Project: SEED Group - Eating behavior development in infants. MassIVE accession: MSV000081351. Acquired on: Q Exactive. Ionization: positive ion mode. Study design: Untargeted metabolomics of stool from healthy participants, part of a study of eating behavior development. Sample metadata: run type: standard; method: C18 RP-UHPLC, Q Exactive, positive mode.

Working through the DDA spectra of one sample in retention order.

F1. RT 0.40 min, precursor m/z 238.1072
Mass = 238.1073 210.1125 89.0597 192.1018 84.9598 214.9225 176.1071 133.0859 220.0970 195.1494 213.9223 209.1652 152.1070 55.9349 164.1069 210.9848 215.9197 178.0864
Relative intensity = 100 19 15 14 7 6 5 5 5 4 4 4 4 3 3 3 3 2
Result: Ion formula C12H16NO4+; adduct and structure open. Estimated probability 0.94.
Annotated peaks: 89.0597 C4H9O2+ (loss of C8H7NO2) | 133.0859 C6H13O3+ (loss of C6H3NO) | 152.1070 C9H14NO+ (loss of C3H2O3) | 164.1069 C10H14NO+ (loss of C2H2O3) | 176.1071 C11H14NO+ (loss of CH2O3) | 178.0864 C10H12NO2+ (loss of C2H4O2) | 192.1018 C11H14NO2+ (loss of CH2O2) | 210.1125 C11H16NO3+ (loss of CO) | 220.0970 C12H14NO3+ (loss of H2O) | 238.1073 C12H16NO4+ (precursor)

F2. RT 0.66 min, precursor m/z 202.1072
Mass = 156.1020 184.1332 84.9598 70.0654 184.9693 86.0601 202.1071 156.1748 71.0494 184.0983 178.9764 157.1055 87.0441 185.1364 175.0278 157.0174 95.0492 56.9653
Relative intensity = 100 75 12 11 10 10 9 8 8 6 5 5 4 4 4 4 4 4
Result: Ion C9H16NO4+, likely [M+H]+ of C9H15NO4; structure open. Estimated probability 0.93.
Annotated peaks: 70.0654 C4H8N+ (loss of C5H8O4) | 71.0494 C4H7O+ (loss of C5H9NO3) | 86.0601 C4H8NO+ (loss of C5H8O3) | 87.0441 C4H7O2+ (loss of C5H9NO2) | 156.1020 C8H14NO2+ (loss of CH2O2) | 202.1071 C9H16NO4+ (precursor)

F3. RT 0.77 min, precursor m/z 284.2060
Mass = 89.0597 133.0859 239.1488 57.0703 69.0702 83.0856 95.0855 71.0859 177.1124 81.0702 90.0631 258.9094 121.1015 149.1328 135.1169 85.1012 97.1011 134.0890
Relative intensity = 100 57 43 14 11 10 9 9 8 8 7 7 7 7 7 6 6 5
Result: Ion C12H30NO6+, likely [M+NH4]+ of C12H26O6; structure open. Estimated probability 0.95.
Annotated peaks: 57.0703 C4H9+ | 69.0702 C5H9+ | 71.0859 C5H11+ | 81.0702 C6H9+ | 83.0856 C6H11+ | 85.1012 C6H13+ (loss of C6H17NO6) | 89.0597 C4H9O2+ (loss of C8H21NO4) | 95.0855 C7H11+ (loss of C5H19NO6) | 97.1011 C7H13+ (loss of C5H17NO6) | 121.1015 C9H13+ (loss of C3H17NO6) | 133.0859 C6H13O3+ (loss of C6H17NO3) | 135.1169 C10H15+ (loss of C2H15NO6) | 149.1328 C11H17+ (loss of CH13NO6) | 239.1488 C10H23O6+ (loss of C2H7N)
Structure candidates for C12H26O6 [M+NH4]+, most likely first: 0.12 3,6,9,12,15-Pentaoxaheptadecan-1-ol, CCOCCOCCOCCOCCOCCO | 0.88 none of these
